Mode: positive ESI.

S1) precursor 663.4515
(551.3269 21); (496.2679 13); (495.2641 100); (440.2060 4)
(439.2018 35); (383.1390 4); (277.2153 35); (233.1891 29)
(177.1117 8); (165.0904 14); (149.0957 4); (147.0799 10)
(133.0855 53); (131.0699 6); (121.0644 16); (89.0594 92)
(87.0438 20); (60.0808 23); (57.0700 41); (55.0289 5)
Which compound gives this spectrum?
C42H64O4P+; most likely C42H63O4P as [M+H]+. No structure assigned. (p = 0.95). Elutes at 856 s.
Peaks: 57.0700 C4H9+; 121.0644 C8H9O+; 147.0799 C10H11O+; 149.0957 C10H13O+; 233.1891 C16H25O+; 383.1390 C22H24O4P+; 439.2018 C26H32O4P+; 495.2641 C30H40O4P+; 551.3269 C34H48O4P+
Structure candidates for C42H63O4P [M+H]+, most likely first: Tris(2,4-di-tert-butylphenyl)phosphate, CC(C)(C)c1ccc(OP(=O)(Oc2ccc(C(C)(C)C)cc2C(C)(C)C)Oc2ccc(C(C)(C)C)cc2C(C)(C)C)c(C(C)(C)C)c1, p=0.17; tris(3,5-ditert-butylphenyl) phosphate, CC(C)(C)c1cc(OP(=O)(Oc2cc(C(C)(C)C)cc(C(C)(C)C)c2)Oc2cc(C(C)(C)C)cc(C(C)(C)C)c2)cc(C(C)(C)C)c1, p=0.06; tris(2,5-ditert-butylphenyl) phosphate, CC(C)(C)c1ccc(C(C)(C)C)c(OP(=O)(Oc2cc(C(C)(C)C)ccc2C(C)(C)C)Oc2cc(C(C)(C)C)ccc2C(C)(C)C)c1, p=0.04; not listed, p=0.73

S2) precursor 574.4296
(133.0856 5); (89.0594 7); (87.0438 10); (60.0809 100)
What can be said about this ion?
Best ion formula, uncertain: C31H60NO8+. (p = 0.57). Elutes at 813 s.
Peaks: 87.0438 C4H7O2+

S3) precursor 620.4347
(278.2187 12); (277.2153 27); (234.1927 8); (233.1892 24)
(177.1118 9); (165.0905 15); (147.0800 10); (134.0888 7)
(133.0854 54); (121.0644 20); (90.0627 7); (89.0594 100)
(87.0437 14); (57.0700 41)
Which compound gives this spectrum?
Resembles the [M+NH4]+ spectrum of Nonoxynol-9 (CCCCCCCCCc1ccc(OCCOCCOCCOCCOCCOCCOCCOCCOCCO)cc1, m/z 634.4525); the precursor differs by -CH2. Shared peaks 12, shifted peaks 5. Formula C32H58O10, [M+NH4]+. Probably one CH2 fewer (demethylated form or lower homolog); the site is not known. The link is tentative. Elutes at 746 s.
Peaks: 57.0700 C4H9+; 87.0437 C4H7O2+; 89.0594 C4H9O2+; 121.0644 C8H9O+; 133.0854 C6H13O3+; 147.0800 C10H11O+; 165.0905 C10H13O2+; 177.1118 C8H17O4+; 233.1892 C16H25O+; 277.2153 C18H29O2+

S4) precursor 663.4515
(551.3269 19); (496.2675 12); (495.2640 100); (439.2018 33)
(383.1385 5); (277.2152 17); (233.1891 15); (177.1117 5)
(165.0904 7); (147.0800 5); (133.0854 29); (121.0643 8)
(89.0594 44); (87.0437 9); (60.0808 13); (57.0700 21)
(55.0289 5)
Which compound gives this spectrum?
C42H64O4P+; most likely C42H63O4P as [M+H]+. No structure assigned. (p = 0.95). Elutes at 754 s.
Peaks: 57.0700 C4H9+; 121.0643 C8H9O+; 147.0800 C10H11O+; 233.1891 C16H25O+; 383.1385 C22H24O4P+; 439.2018 C26H32O4P+; 495.2640 C30H40O4P+; 551.3269 C34H48O4P+
Structure candidates for C42H63O4P [M+H]+, most likely first: Tris(2,4-di-tert-butylphenyl)phosphate, CC(C)(C)c1ccc(OP(=O)(Oc2ccc(C(C)(C)C)cc2C(C)(C)C)Oc2ccc(C(C)(C)C)cc2C(C)(C)C)c(C(C)(C)C)c1, p=0.17; tris(3,5-ditert-butylphenyl) phosphate, CC(C)(C)c1cc(OP(=O)(Oc2cc(C(C)(C)C)cc(C(C)(C)C)c2)Oc2cc(C(C)(C)C)cc(C(C)(C)C)c2)cc(C(C)(C)C)c1, p=0.06; tris(2,5-ditert-butylphenyl) phosphate, CC(C)(C)c1ccc(C(C)(C)C)c(OP(=O)(Oc2cc(C(C)(C)C)ccc2C(C)(C)C)Oc2cc(C(C)(C)C)ccc2C(C)(C)C)c1, p=0.04; not listed, p=0.73

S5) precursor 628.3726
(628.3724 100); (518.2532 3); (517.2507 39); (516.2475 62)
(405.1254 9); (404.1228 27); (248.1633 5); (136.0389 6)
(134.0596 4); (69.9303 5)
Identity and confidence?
Bemotrizinol, CCCCC(CC)COc1ccc(-c2nc(-c3ccc(OC)cc3)nc(-c3ccc(OCC(CC)CCCC)cc3O)n2)c(O)c1; C38H49N3O5, [M+H]+. No standard was run. Class: Phenol ethers. (p = 0.90). Elutes at 817 s.
Peaks: 134.0596 C8H8NO+; 136.0389 C7H6NO2+; 248.1633 C15H22NO2+; 404.1228 C22H18N3O5+; 516.2475 C30H34N3O5+; 628.3724 C38H50N3O5+ precursor
Structure candidates for C38H49N3O5 [M+H]+, most likely first: Bemotrizinol, CCCCC(CC)COc1ccc(-c2nc(-c3ccc(OC)cc3)nc(-c3ccc(OCC(CC)CCCC)cc3O)n2)c(O)c1, p=0.90; not listed, p=0.10

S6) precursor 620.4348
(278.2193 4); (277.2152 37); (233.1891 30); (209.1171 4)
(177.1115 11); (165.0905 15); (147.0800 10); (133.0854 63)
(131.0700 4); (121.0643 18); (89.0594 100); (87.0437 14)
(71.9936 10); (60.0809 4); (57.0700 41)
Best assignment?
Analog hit: Nonoxynol-9 | CCCCCCCCCc1ccc(OCCOCCOCCOCCOCCOCCOCCOCCOCCO)cc1 | [M+NH4]+ | delta -14.0157 | -CH2. (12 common, 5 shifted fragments) Ion C32H62NO10+, neutral C32H58O10. Reads as one CH2 fewer (demethylated form or lower homolog). The link is tentative. Elutes at 674 s.
Peaks: 57.0700 C4H9+; 87.0437 C4H7O2+; 89.0594 C4H9O2+; 121.0643 C8H9O+; 131.0700 C6H11O3+; 133.0854 C6H13O3+; 147.0800 C10H11O+; 165.0905 C10H13O2+; 177.1115 C8H17O4+; 209.1171 C12H17O3+; 233.1891 C16H25O+; 277.2152 C18H29O2+

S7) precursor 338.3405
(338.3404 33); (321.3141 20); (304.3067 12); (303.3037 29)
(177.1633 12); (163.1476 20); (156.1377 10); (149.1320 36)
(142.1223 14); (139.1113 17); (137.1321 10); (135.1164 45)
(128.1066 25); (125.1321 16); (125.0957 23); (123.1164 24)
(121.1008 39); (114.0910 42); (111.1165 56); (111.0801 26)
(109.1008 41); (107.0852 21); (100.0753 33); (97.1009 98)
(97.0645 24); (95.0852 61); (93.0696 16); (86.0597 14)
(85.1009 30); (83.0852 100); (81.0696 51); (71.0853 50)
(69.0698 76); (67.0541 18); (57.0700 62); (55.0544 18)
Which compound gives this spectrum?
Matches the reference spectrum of FA 22:1 amide: C22H43NO, ion [M+H]+. Elutes at 679 s.
Peaks: 55.0544 C4H7+; 57.0700 C4H9+; 67.0541 C5H7+; 69.0698 C5H9+; 71.0853 C5H11+; 81.0696 C6H9+; 83.0852 C6H11+; 85.1009 C6H13+; 86.0597 C4H8NO+; 93.0696 C7H9+; 95.0852 C7H11+; 97.0645 C6H9O+; 97.1009 C7H13+; 100.0753 C5H10NO+; 107.0852 C8H11+; 109.1008 C8H13+; 111.0801 C7H11O+; 111.1165 C8H15+; 114.0910 C6H12NO+; 121.1008 C9H13+; 123.1164 C9H15+; 125.0957 C8H13O+; 125.1321 C9H17+; 128.1066 C7H14NO+; 135.1164 C10H15+; 137.1321 C10H17+; 139.1113 C9H15O+; 142.1223 C8H16NO+; 149.1320 C11H17+; 156.1377 C9H18NO+; 163.1476 C12H19+; 177.1633 C13H21+; 303.3037 C22H39+; 321.3141 C22H41O+; 338.3404 C22H44NO+ precursor

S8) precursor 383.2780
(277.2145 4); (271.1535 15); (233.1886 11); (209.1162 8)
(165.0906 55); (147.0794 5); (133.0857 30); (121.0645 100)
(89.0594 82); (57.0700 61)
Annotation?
Composition C22H39O5+; not identified further. Class: Benzene and substituted derivatives. (p = 1.00). Elutes at 904 s.
Peaks: 57.0700 C4H9+; 121.0645 C8H9O+; 147.0794 C10H11O+; 165.0906 C10H13O2+; 209.1162 C12H17O3+; 233.1886 C16H25O+; 271.1535 C14H23O5+; 277.2145 C18H29O2+

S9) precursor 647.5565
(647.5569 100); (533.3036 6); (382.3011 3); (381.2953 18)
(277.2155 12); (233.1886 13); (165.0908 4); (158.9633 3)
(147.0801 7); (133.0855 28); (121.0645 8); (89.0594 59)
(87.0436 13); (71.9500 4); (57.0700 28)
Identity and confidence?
C39H76NaO5+; most likely C39H76O5 as [M+Na]+. No structure assigned. Class: Glycerolipids. (p = 0.93). Elutes at 965 s.
Peaks: 57.0700 C4H9+; 87.0436 C4H7O2+; 121.0645 C8H9O+; 147.0801 C10H11O+; 165.0908 C10H13O2+; 233.1886 C16H25O+; 277.2155 C18H29O2+; 381.2953 C21H42NaO4+; 647.5569 C39H76NaO5+ precursor

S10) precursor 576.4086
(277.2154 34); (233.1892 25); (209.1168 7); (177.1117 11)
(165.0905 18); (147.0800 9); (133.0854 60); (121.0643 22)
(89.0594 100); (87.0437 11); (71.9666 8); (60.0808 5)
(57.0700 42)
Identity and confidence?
Composition C30H58NO9+; not identified further. (p = 1.00). Elutes at 697 s.
Peaks: 57.0700 C4H9+; 87.0437 C4H7O2+; 89.0594 C4H9O2+; 121.0643 C8H9O+; 133.0854 C6H13O3+; 147.0800 C10H11O+; 165.0905 C10H13O2+; 177.1117 C8H17O4+; 209.1168 C12H17O3+; 233.1892 C16H25O+; 277.2154 C18H29O2+

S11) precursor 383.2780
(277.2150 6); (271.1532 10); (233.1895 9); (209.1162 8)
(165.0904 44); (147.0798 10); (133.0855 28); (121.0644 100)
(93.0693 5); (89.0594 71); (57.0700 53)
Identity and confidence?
Composition C22H39O5+; not identified further. Class: Benzene and substituted derivatives. (p = 1.00). Elutes at 664 s.
Peaks: 57.0700 C4H9+; 93.0693 C7H9+; 121.0644 C8H9O+; 147.0798 C10H11O+; 165.0904 C10H13O2+; 209.1162 C12H17O3+; 233.1895 C16H25O+; 271.1532 C14H23O5+; 277.2150 C18H29O2+

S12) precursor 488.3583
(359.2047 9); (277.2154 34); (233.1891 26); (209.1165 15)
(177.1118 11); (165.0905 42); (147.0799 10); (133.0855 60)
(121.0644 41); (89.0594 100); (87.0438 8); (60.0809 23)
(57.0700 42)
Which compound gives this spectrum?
Composition C26H50NO7+; not identified further. Class: Benzene and substituted derivatives. (p = 1.00). Elutes at 839 s.
Peaks: 57.0700 C4H9+; 87.0438 C4H7O2+; 121.0644 C8H9O+; 147.0799 C10H11O+; 165.0905 C10H13O2+; 209.1165 C12H17O3+; 233.1891 C16H25O+; 359.2047 C18H31O7+

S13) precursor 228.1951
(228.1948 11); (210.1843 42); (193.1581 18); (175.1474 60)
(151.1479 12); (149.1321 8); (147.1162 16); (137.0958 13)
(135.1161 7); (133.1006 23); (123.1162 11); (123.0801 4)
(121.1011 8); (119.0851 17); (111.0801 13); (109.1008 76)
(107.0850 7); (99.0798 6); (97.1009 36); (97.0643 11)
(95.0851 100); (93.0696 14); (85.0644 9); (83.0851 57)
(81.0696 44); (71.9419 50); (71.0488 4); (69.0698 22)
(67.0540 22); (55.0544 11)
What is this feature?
Composition C13H26NO2+; not identified further. (p = 1.00). Elutes at 638 s.
Peaks: 55.0544 C4H7+; 67.0540 C5H7+; 69.0698 C5H9+; 71.0488 C4H7O+; 81.0696 C6H9+; 83.0851 C6H11+; 85.0644 C5H9O+; 93.0696 C7H9+; 95.0851 C7H11+; 97.0643 C6H9O+; 97.1009 C7H13+; 99.0798 C6H11O+; 107.0850 C8H11+; 109.1008 C8H13+; 111.0801 C7H11O+; 119.0851 C9H11+; 121.1011 C9H13+; 123.0801 C8H11O+; 123.1162 C9H15+; 133.1006 C10H13+; 135.1161 C10H15+; 147.1162 C11H15+; 149.1321 C11H17+; 151.1479 C11H19+; 175.1474 C13H19+; 193.1581 C13H21O+; 210.1843 C13H24NO+; 228.1948 C13H26NO2+ precursor

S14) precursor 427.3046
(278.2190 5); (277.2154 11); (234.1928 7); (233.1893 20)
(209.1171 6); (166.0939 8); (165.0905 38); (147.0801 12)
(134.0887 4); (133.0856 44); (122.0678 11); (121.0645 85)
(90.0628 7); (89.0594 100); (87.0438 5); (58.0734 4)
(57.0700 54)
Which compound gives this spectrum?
C24H43O6+; most likely C24H42O6 as [M+H]+. No structure assigned. (p = 0.99). Elutes at 613 s.
Peaks: 57.0700 C4H9+; 87.0438 C4H7O2+; 121.0645 C8H9O+; 147.0801 C10H11O+; 165.0905 C10H13O2+; 209.1171 C12H17O3+; 233.1893 C16H25O+; 277.2154 C18H29O2+
Structure candidates for C24H42O6 [M+H]+, most likely first: CC(C)(C)CC(C)(C)c1ccc(OCCOCCOCCOCCOCCO)cc1, p=0.52; not listed, p=0.48

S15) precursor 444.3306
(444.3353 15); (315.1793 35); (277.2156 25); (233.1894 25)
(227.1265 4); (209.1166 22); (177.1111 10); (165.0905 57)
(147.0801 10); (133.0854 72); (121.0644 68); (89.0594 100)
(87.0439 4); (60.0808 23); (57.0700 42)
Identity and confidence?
Composition C24H46NO6+; not identified further. Class: Benzene and substituted derivatives. (p = 1.00). Elutes at 764 s.
Peaks: 57.0700 C4H9+; 87.0439 C4H7O2+; 121.0644 C8H9O+; 147.0801 C10H11O+; 165.0905 C10H13O2+; 209.1166 C12H17O3+; 227.1265 C12H19O4+; 233.1894 C16H25O+; 315.1793 C16H27O6+; 444.3353 C24H46NO6+ precursor

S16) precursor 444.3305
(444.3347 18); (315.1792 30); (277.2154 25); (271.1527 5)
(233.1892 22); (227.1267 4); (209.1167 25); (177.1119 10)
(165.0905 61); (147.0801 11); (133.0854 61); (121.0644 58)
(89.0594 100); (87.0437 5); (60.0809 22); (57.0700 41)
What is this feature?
Composition C24H46NO6+; not identified further. (p = 1.00). Elutes at 786 s.
Peaks: 57.0700 C4H9+; 87.0437 C4H7O2+; 121.0644 C8H9O+; 147.0801 C10H11O+; 165.0905 C10H13O2+; 209.1167 C12H17O3+; 227.1267 C12H19O4+; 233.1892 C16H25O+; 271.1527 C14H23O5+; 315.1792 C16H27O6+; 444.3347 C24H46NO6+ precursor

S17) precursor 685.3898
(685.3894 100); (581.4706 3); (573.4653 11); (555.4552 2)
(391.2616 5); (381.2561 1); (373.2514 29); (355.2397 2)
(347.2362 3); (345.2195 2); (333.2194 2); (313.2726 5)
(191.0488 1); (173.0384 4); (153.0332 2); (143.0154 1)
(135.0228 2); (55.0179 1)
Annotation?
C34H62KO11+; most likely C34H62O11 as [M+K]+. No structure assigned. This ion alone may not settle the call. (p = 0.91). Elutes at 630 s.
Peaks: 55.0179 C3H3O+; 313.2726 C19H37O3+; 333.2194 C24H29O+; 345.2195 C25H29O+; 347.2362 C25H31O+; 373.2514 C27H33O+; 685.3894 C34H62KO11+ precursor

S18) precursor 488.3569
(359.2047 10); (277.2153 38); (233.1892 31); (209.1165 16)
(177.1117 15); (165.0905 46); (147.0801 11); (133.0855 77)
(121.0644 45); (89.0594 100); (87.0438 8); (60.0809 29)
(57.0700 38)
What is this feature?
Composition C26H50NO7+; not identified further. (p = 1.00). Elutes at 871 s.
Peaks: 57.0700 C4H9+; 87.0438 C4H7O2+; 121.0644 C8H9O+; 147.0801 C10H11O+; 165.0905 C10H13O2+; 209.1165 C12H17O3+; 233.1892 C16H25O+; 359.2047 C18H31O7+

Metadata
Species: Staphylococcus aureus
MS platform: Q Exactive Plus
Study design: Staphylococcus aureus lipoprotein Lpl1 from strain SA113 was digested with trypsin and the resulting lipopeptides analysed by LC-MS/MS to determine their lipid moiety structures (diacyl and triacyl).
Material: purified lipoprotein Lpl1 tryptic digest
Extract: trypsin digest in MeOH/H2O 1:1
Strain: SA113
Project: Staphylococcus aureus lipopeptides
MassIVE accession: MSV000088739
